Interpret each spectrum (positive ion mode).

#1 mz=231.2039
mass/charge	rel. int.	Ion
70.064	0.434	C4H8N+
88.076	0.171	C4H10NO+
91.054	0.043	C7H7+
114.054	0.046	C5H8NO2+
175.086	0.042
184.169	0.970	C11H22NO+ loss of CH5NO
185.172	0.123
213.195	1.000	C12H25N2O+ loss of H2O
214.180	0.209	C12H24NO2+ loss of NH3
214.198	0.167
231.206	0.298	precursor
What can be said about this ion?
Ion C12H27N2O2+, likely [M+H]+ of C12H26N2O2; structure open. Estimated probability 0.91. tR 5.3 min.

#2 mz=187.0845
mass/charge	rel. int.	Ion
86.096	0.080
91.054	0.085	C7H7+ loss of C4H4N2O
119.049	0.101	C8H7O+ loss of C3H4N2
120.044	0.096	C7H6NO+ loss of C4H5N
146.060	0.039	C9H8NO+ loss of C2H3N
159.091	0.049	C10H11N2+ loss of CO
160.074	0.044
187.086	1.000	precursor
Which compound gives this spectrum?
Composition C11H11N2O+; not identified further. Estimated probability 1.00. tR 5.3 min.

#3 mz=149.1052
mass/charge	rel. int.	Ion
80.050	0.066	C5H6N+ loss of C4H7N
107.061	0.055	C6H7N2+ loss of C3H6
108.068	0.051	C6H8N2+•
117.058	0.046	C8H7N+•
119.059	0.044
121.076	0.047	C7H9N2+ loss of C2H4
133.075	0.381	C8H9N2+ loss of CH4
134.082	0.245
147.091	0.121
149.106	1.000	precursor
What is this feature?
Ion C9H13N2+, likely [M+H]+ of C9H12N2; structure open. Estimated probability 0.95. tR 5.6 min.

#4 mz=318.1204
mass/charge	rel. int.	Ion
130.065	0.015	C9H8N+
144.080	0.028	C10H10N+
154.064	0.020	C11H8N+
171.091	0.139	C11H11N2+
172.095	0.016
181.075	0.034	C12H9N2+
182.082	0.105	C12H10N2+•
183.087	0.016
232.100	0.016	C16H12N2+•
272.118	0.020	C18H14N3+ loss of CH2O2
273.122	0.029
274.133	0.027	C18H16N3+ loss of CO2
303.099	0.010
318.123	1.000	precursor
Identity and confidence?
Composition C19H16N3O2+; not identified further. Estimated probability 0.95. tR 5.8 min.

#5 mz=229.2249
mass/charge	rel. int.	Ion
86.096	0.847	C5H12N+
87.099	0.066
95.060	0.033
103.122	0.049	C5H15N2+
122.084	0.056
123.066	0.057
123.091	0.219
127.031	0.065
127.111	0.040	C8H15O+
138.114	0.038
142.056	0.049
165.138	0.187
166.144	0.043
183.149	0.145
212.200	0.223	C13H26NO+ loss of NH3
213.204	0.032
227.174	0.081
229.226	1.000	precursor
Annotation?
Ion C13H29N2O+, likely [M+H]+ of C13H28N2O; structure open. Estimated probability 0.97. tR 6.0 min.

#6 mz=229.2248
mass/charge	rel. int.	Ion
86.060	0.064	C4H8NO+
86.096	0.117	C5H12N+
127.111	0.118	C8H15O+
144.138	0.157	C8H18NO+ loss of C5H11N
197.967	0.105
212.200	1.000	C13H26NO+ loss of NH3
212.990	0.069
213.204	0.185
214.055	0.061
229.227	0.428	precursor
What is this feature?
Ion C13H29N2O+, likely [M+H]+ of C13H28N2O; structure open. Estimated probability 0.95. tR 6.4 min.
Ranked candidates for C13H28N2O [M+H]+: N-(3-aminopropyl)decanamide, CCCCCCCCCC(=O)NCCCN, p=0.09; N-(5-aminopentyl)octanamide, CCCCCCCC(=O)NCCCCCN (in silico), p=0.05; not listed, p=0.86

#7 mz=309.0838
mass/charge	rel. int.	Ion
122.083	0.114
125.005	0.064
139.086	0.275
164.129	0.056
165.138	0.066
180.079	0.061	C13H10N+
181.133	0.098
205.075	0.091	C14H9N2+
206.083	0.295	C14H10N2+•
207.090	0.164
235.086	0.125	C15H11N2O+ loss of C2H2O3
263.082	1.000	C16H11N2O2+ loss of CH2O2
264.085	0.236
281.092	0.082	C16H13N2O3+ loss of CO
291.076	0.318	C17H11N2O3+ loss of H2O
292.079	0.055
307.148	0.324
309.087	0.854	precursor
What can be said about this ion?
Ion C17H13N2O4+, likely [M+H]+ of C17H12N2O4; structure open. Estimated probability 0.99. tR 6.5 min.
Ranked candidates for C17H12N2O4 [M+H]+: Flazin, O=C(O)c1cc2c([nH]c3ccccc32)c(-c2ccc(CO)o2)n1, p=0.47; Chaetominedione, O=c1[nH]c(=O)c(-c2ccc(CO)o2)c2[nH]c3ccccc3cc1-2, p=0.10; O=C1c2ccncc2-c2[nH]c(=O)c3cc(CO)c(CO)cc3c21, p=0.07; O=C1c2ncccc2-c2[nH]c(=O)c3cc(CO)c(CO)cc3c21, p=0.05; not listed, p=0.31

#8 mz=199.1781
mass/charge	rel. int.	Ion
67.054	0.022
71.084	0.021
72.080	0.029
84.080	1.000	C5H10N+
85.083	0.066
99.080	0.043	C6H11O+
101.107	0.581	C5H13N2+ loss of C6H10O
102.109	0.033
116.107	0.137	C6H14NO+ loss of C5H9N
139.122	0.075	C8H15N2+ loss of C3H8O
181.169	0.164	C11H21N2+ loss of H2O
182.153	0.161	C11H20NO+ loss of NH3
183.157	0.020
197.127	0.036
199.180	0.978	precursor
What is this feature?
Composition C11H23N2O+; not identified further. Estimated probability 0.99. tR 6.8 min.

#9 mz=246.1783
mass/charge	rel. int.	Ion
73.052	0.202
84.081	0.131	C5H10N+
86.059	0.349	C4H8NO+
87.067	0.095
88.075	0.392	C4H10NO+
100.075	0.471	C5H10NO+
102.054	0.100
120.081	0.134
128.107	0.103	C7H14NO+
129.114	1.000
130.118	0.063
159.125	0.130
161.104	0.136
173.127	0.078
186.148	0.071	C10H20NO2+ loss of CH4N2O
199.180	0.363
216.183	0.663
217.185	0.086
Identity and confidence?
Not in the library, but it fragments like Fragin (CCCCCCCC(=O)NCC(C(C)C)[N+]([O-])=NO) offset by -28.0313 = -C2H4. That gives C11H23N3O3 ([M+H]+). Suggests C2H4 fewer (chain two carbons shorter). The formula is firmer than the structure. tR 6.8 min.

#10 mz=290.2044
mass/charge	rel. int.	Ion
84.044	0.105
84.080	0.119	C5H10N+
86.096	0.072	C5H12N+
88.075	0.196	C4H10NO+
98.060	0.114
102.055	0.656	C4H8NO2+
109.065	0.072
112.075	0.206
113.082	0.072
116.070	0.124	C5H10NO2+
125.096	0.090	C8H13O+
126.092	0.125
173.140	1.000
174.143	0.110
205.131	0.323
243.206	0.169
260.209	0.739
261.213	0.126
Identity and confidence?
Level 3: related to the [M+H]+ ion of Fragin, CCCCCCCC(=O)NCC(C(C)C)[N+]([O-])=NO, with +O (+15.9949 Da). That gives C13H27N3O4 ([M+H]+). The link is tentative. tR 6.9 min.

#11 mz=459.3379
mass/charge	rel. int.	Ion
86.059	0.567	C4H8NO+
87.044	0.038
87.063	0.033
104.070	0.195	C4H10NO2+
127.111	0.057	C8H15O+
144.044	0.023
212.165	0.021
230.175	1.000	C12H24NO3+
231.179	0.118
What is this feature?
Composition C24H47N2O6+; not identified further. Class: Carboxylic acids and derivatives. Estimated probability 1.00. tR 7.3 min.

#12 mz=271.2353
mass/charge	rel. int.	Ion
86.096	0.557	C5H12N+
87.099	0.051
100.074	0.060
111.985	0.115
127.111	0.055	C8H15O+
128.107	0.390	C7H14NO+
129.995	0.076
144.044	0.757
144.137	0.064
145.133	1.000	C7H17N2O+
146.136	0.061
212.199	0.210
271.238	0.857	precursor
Which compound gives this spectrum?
Ion C15H31N2O2+, likely [M+H]+ of C15H30N2O2; structure open. Estimated probability 0.99. tR 7.6 min.
Ranked candidates for C15H30N2O2 [M+H]+: CCCCCCCC(=O)NCCCCCNC(C)=O (in silico), p=0.20; not listed, p=0.80

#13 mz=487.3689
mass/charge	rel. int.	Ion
100.075	1.000	C5H10NO+
101.060	0.025
101.078	0.043
102.054	0.039
118.085	0.110	C5H12NO2+
127.111	0.032
244.190	0.999	C13H26NO3+
245.194	0.123
246.169	0.043	C12H24NO4+
266.172	0.074
Best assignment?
Composition C26H51N2O6+; not identified further. Estimated probability 0.99. tR 7.6 min.

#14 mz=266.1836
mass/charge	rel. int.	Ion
73.052	0.034
95.060	0.041	C5H7N2+
120.080	0.088	C8H10N+
122.084	0.040	C7H10N2+•
125.107	0.039	C7H13N2+
136.086	0.080	C7H10N3+
137.104	0.085
151.109	0.094
152.118	0.125	C8H14N3+
164.117	0.088	C9H14N3+
166.085	0.049	C9H12NO2+
178.133	0.034	C10H16N3+ loss of C4H8O2
195.109	0.063
205.157	0.044	C12H19N3+•
220.180	0.372	C13H22N3+ loss of CH2O2
221.184	0.070
222.195	0.089	C13H24N3+ loss of CO2
266.185	1.000	precursor
What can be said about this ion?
Ion C14H24N3O2+, likely [M+H]+ of C14H23N3O2; structure open. Estimated probability 0.97. tR 8.0 min.

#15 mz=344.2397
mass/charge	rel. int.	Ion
86.059	0.063	C4H8NO+
95.085	0.090	C7H11+
109.101	0.055	C8H13+
110.059	0.087	C6H8NO+
119.049	0.064	C8H7O+
238.217	0.113
248.202	0.221
249.185	0.135	C16H25O2+ loss of C2H9NO3
266.212	1.000	C16H28NO2+ loss of C2H6O3
267.214	0.178
282.102	0.156
283.107	0.080
284.222	0.362	C16H30NO3+ loss of C2H4O2
308.222	0.791	C18H30NO3+ loss of 2 H2O
309.226	0.158
326.232	0.370	C18H32NO4+ loss of H2O
327.236	0.089
342.122	0.075
What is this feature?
Composition C18H34NO5+; not identified further. Estimated probability 1.00. tR 8.6 min.

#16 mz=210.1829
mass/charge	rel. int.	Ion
70.065	0.060	C4H8N+
72.044	0.030
81.069	0.041	C6H9+
86.097	0.102	C5H12N+
97.101	0.043	C7H13+
98.060	0.050	C5H8NO+
124.099	0.051
125.096	1.000	C8H13O+ loss of C5H11N
126.099	0.092
142.122	0.078	C8H16NO+ loss of C5H8
154.072	0.041
154.123	0.079	C9H16NO+ loss of C4H8
167.154	0.055
193.168	0.033
208.171	0.056
210.184	0.525	precursor
Best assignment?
Ion C13H24NO+, likely [M+H]+ of C13H23NO; structure open. Estimated probability 0.92. tR 9.0 min.
Ranked candidates for C13H23NO [M+H]+: CC=CCCNC(=O)C1C(C)(C)C1(C)C, p=0.21; not listed, p=0.79

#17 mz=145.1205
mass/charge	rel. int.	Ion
74.060	0.217
88.075	0.650
89.059	1.000
102.091	0.320
103.075	0.599	C5H11O2+ loss of C3H6
145.123	0.508	precursor
Annotation?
Ion C8H17O2+, likely [M+H]+ of C8H16O2; structure open. Estimated probability 0.99. tR 9.2 min.
Ranked candidates for C8H16O2 [M+H]+: octanoate, CCCCCCCC(=O)O, p=0.45; Methyl heptanoate, CCCCCCC(=O)OC, p=0.19; 6-Methylheptanoic acid, CC(C)CCCCC(=O)O, p=0.05; 3R-Methylheptanoic acid, CCCCC(C)CC(=O)O, p=0.04; 5-Methylheptanoic acid, CCC(C)CCCC(=O)O, p=0.04; not listed, p=0.23

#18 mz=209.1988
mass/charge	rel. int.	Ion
84.080	0.347	C5H10N+
86.096	0.646	C5H12N+
109.075	0.084	C6H9N2+
109.101	0.069	C8H13+
124.099	0.147
127.111	0.476
137.106	0.067	C8H13N2+ loss of C5H12
144.138	0.340
156.139	0.169
167.154	0.305	C10H19N2+ loss of C3H6
193.170	0.113	C12H21N2+ loss of CH4
209.201	1.000	precursor
Identity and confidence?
Composition C13H25N2+; not identified further. Estimated probability 0.95. tR 9.3 min.
Ranked candidates for C13H24N2 [M+H]+: CCCCCCCc1ncc(C(C)C)[nH]1 (in silico), p=0.13; not listed, p=0.87

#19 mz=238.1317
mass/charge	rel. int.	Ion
84.080	0.061	C5H10N+
98.096	0.036
142.065	0.042	C10H8N+ loss of C5H8N2
155.142	0.043
169.076	0.046	C11H9N2+ loss of C4H7N
196.086	0.098	C12H10N3+ loss of C3H6
222.102	0.202	C14H12N3+ loss of CH4
223.110	0.330	C14H13N3+•
238.133	1.000	precursor
What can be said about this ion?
Ion C15H16N3+, likely [M+H]+ of C15H15N3; structure open. Estimated probability 0.92. tR 9.9 min.

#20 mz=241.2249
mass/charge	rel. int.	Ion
73.052	0.060
79.054	0.055	C6H7+
81.070	0.145	C6H9+
84.080	0.058	C5H10N+
86.059	0.152	C4H8NO+
88.075	0.086	C4H10NO+
98.096	0.698	C6H12N+
99.098	0.064
100.075	0.082	C5H10NO+
114.090	0.062	C6H12NO+
115.123	0.397	C6H15N2+
144.138	0.063	C8H18NO+ loss of C6H11N
157.146	0.145
167.154	0.119	C10H19N2+ loss of C4H10O
223.216	0.087	C14H27N2+ loss of H2O
224.200	0.062	C14H26NO+ loss of NH3
227.211	0.080	C13H27N2O+ loss of CH2
241.227	1.000	precursor
Annotation?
Ion formula probably C14H29N2O+. Estimated probability 0.78. tR 10.1 min.

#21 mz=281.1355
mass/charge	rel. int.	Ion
69.033	0.131	C4H5O+
83.049	0.080	C5H7O+
85.028	0.122	C4H5O2+
91.039	0.058	C3H7O3+
91.054	0.128	C7H7+
105.070	0.051	C8H9+
107.085	0.540	C8H11+
108.088	0.079
111.043	0.082	C6H7O2+
119.085	0.075	C9H11+
124.073	0.056
129.054	0.134	C6H9O3+
135.080	1.000	C9H11O+
136.085	0.104
147.064	0.133	C6H11O4+
281.137	0.053	precursor
Identity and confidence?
Composition C15H21O5+; not identified further. Estimated probability 1.00. tR 10.1 min.
Ranked candidates for C15H22O6 [M+H-H2O]+: Cc1ccc(C2OC(CO)C(O)C(C(O)CO)O2)cc1C, p=0.27; Cc1ccc(C2OCC(O)C(C(O)C(O)CO)O2)cc1C, p=0.09; Cc1ccc(C2OCC(O)C(C(O)C(O)CO)O2)c(C)c1, p=0.07; not listed, p=0.57

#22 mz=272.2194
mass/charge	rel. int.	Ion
73.051	0.051
86.060	0.128	C4H8NO+
86.096	0.230	C5H12N+
88.075	0.086	C4H10NO+
100.075	0.073	C5H10NO+
114.091	0.050	C6H12NO+
127.111	0.206	C8H15O+
144.138	0.215	C8H18NO+
156.137	0.108	C9H18NO+
157.145	0.215
212.201	1.000	C13H26NO+ loss of C2H4O2
213.203	0.140
224.237	0.097
227.212	0.062
230.211	0.106	C13H28NO2+ loss of C2H2O
244.214	0.187
270.243	0.053
272.221	0.055	precursor
Which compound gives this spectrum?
Ion C15H30NO3+, likely [M+H]+ of C15H29NO3; structure open. Estimated probability 0.97. tR 10.2 min.

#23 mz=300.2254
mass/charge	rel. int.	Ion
73.052	0.142
84.044	0.136
84.081	0.136	C5H10N+
86.060	0.124	C4H8NO+
86.096	0.090	C5H12N+
88.076	0.188	C4H10NO+
97.065	0.075
126.091	0.459	C7H12NO+
135.117	0.084	C10H15+
140.107	0.401	C8H14NO+
141.113	0.149
154.122	0.169	C9H16NO+
183.161	0.337
227.176	0.223	C12H23N2O2+ loss of C3H7NO
247.188	0.076
253.228	0.275
270.230	1.000
271.233	0.150
Annotation?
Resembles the [M+H]+ spectrum of Fragin (CCCCCCCC(=O)NCC(C(C)C)[N+]([O-])=NO, m/z 274.2125); the precursor differs by +C2H2. Formula C15H29N3O3, [M+H]+. The link is tentative. tR 10.3 min.

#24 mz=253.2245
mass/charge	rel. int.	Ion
68.049	0.022
70.065	0.036
72.080	0.062	C4H10N+
82.065	0.268	C5H8N+
83.072	0.356
84.079	0.075
85.076	0.202	C4H9N2+
95.085	0.024
99.091	1.000	C5H11N2+
100.075	0.021
100.098	0.253
122.083	0.026
127.086	0.091	C6H11N2O+
172.170	0.049	C10H22NO+ loss of C5H7N
235.216	0.162	C15H27N2+ loss of H2O
236.219	0.033
237.232	0.060
253.226	0.604	precursor
Annotation?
Ion formula probably C15H29N2O+. Estimated probability 0.88. tR 10.6 min.

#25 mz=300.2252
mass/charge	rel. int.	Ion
73.052	0.104
84.044	0.589
84.081	0.156	C5H10N+
88.076	0.237	C4H10NO+
98.060	0.499
112.075	0.887	C6H10NO+
113.081	0.086
126.091	0.123	C7H12NO+
140.106	0.078	C8H14NO+
182.154	0.085	C11H20NO+
183.161	1.000
184.165	0.145
215.152	0.372
227.176	0.132	C12H23N2O2+ loss of C3H7NO
253.228	0.410
254.231	0.091
270.230	0.960
271.233	0.173
Best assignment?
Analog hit: Fragin | CCCCCCCC(=O)NCC(C(C)C)[N+]([O-])=NO | [M+H]+ | delta +26.0157 | +C2H2. That gives C15H29N3O3 ([M+H]+). Likely change: C2H2 more (two carbons and a double bond). Treat the relationship as a lead only. tR 10.8 min.

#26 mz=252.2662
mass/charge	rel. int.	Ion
81.070	0.058	C6H9+
83.085	0.029	C6H11+
84.081	0.095	C5H10N+
95.086	0.050	C7H11+
109.100	0.048	C8H13+
236.202	0.027
252.269	1.000	precursor
Annotation?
Composition C17H34N+; not identified further. Estimated probability 0.99. tR 11.0 min.

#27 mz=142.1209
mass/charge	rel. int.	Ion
72.081	0.059	C4H10N+ loss of C4H6O
83.086	0.031	C6H11+ loss of C2H5NO
84.045	0.036	C4H6NO+ loss of C4H10
85.101	0.037	C6H13+ loss of C2H3NO
98.060	0.062	C5H8NO+ loss of C3H8
100.075	0.159	C5H10NO+ loss of C3H6
111.080	0.045	C7H11O+ loss of CH5N
114.128	0.045	C7H16N+ loss of CO
142.122	1.000	precursor
Annotation?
Ion C8H16NO+, likely [M+H]+ of C8H15NO; structure open. Estimated probability 0.93. tR 11.2 min.

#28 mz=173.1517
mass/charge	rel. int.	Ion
88.076	0.428
89.060	0.942
95.085	0.228	C7H11+ loss of C3H10O2
102.091	0.283
103.075	0.955	C5H11O2+ loss of C5H10
173.153	1.000	precursor
Annotation?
Ion C10H21O2+, likely [M+H]+ of C10H20O2; structure open. Estimated probability 0.98. tR 11.2 min.
Ranked candidates for C10H20O2 [M+H]+: Methyl nonanoate, CCCCCCCCC(=O)OC, p=0.44; Capric acid, CCCCCCCCCC(=O)O, p=0.17; not listed, p=0.39

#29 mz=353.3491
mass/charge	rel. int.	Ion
69.070	0.024	C5H9+
81.069	0.019	C6H9+
83.085	0.022	C6H11+
86.096	0.556	C5H12N+
87.099	0.031
93.069	0.013	C7H9+
95.085	0.027	C7H11+
97.101	0.015	C7H13+
103.122	0.033	C5H15N2+
109.100	0.011	C8H13+
121.101	0.018
135.117	0.014	C10H15+
296.295	0.025
336.325	0.034	C22H42NO+ loss of NH3
353.352	1.000	precursor
What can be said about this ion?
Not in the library, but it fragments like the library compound (CCCCCCCCCCCC(=O)NCCCCCN) offset by +68.0626 = +C5H8. Ion C22H45N2O+, neutral C22H44N2O. The scaffold is a hypothesis. tR 11.6 min.

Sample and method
Species: Burkholderia
MS platform: impact
Sample: time: 48 h; genotype: wild type; strain: Burkholderia cenocepacia K56-2; medium: LB; extract: ethyl acetate
Dataset: Burkholderia trimethoprim LB
